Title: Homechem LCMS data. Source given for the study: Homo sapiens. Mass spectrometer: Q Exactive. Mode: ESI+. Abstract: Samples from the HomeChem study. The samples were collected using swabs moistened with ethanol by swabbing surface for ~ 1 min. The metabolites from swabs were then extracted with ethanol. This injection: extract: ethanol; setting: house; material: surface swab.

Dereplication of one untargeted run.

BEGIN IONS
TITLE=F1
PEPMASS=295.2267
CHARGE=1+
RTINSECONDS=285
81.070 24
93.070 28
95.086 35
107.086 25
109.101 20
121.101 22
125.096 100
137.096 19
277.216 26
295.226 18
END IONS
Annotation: The ion is C18H31O3+.

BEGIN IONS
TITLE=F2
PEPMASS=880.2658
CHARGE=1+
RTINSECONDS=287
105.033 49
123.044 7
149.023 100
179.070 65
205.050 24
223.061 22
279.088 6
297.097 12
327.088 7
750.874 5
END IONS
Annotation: No confident match or formula.

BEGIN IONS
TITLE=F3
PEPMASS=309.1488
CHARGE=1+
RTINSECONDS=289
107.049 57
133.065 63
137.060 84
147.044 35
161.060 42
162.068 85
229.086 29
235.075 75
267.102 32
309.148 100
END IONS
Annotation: The ion is C20H21O3+.

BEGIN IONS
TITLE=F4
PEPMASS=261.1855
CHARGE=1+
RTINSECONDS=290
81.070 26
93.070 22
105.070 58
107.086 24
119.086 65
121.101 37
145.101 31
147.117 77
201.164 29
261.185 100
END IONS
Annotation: The ion is C17H25O2+.

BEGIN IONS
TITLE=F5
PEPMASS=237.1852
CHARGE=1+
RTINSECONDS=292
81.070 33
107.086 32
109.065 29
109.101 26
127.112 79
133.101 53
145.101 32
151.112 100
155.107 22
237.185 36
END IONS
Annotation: The ion is C15H25O2+.

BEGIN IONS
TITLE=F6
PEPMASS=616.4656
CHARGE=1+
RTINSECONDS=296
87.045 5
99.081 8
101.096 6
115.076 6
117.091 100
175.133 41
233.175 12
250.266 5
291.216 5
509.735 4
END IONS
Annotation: [M+NH4]+ of C30H62O11: PPG (10), CC(O)COC(C)COC(C)COC(C)COC(C)COC(C)COC(C)COC(C)COC(C)COC(C)CO, or an isomer much like it.
Chance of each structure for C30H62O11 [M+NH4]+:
  47% PPG (10), CC(O)COC(C)COC(C)COC(C)COC(C)COC(C)COC(C)COC(C)COC(C)COC(C)CO
  10% CC(O)COC(C)COC(C)COC(C)COC(C)COCC(C)OCC(C)OCC(C)OCC(C)OCC(C)O
  43% other

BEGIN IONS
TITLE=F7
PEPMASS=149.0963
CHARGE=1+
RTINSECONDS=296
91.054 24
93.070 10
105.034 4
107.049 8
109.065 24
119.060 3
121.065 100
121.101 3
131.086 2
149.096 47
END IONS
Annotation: The ion is C10H13O+.

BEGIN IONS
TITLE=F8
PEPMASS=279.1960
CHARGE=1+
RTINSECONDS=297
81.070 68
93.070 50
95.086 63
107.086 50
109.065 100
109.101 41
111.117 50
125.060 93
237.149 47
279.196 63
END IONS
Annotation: The ion is C17H27O3+.
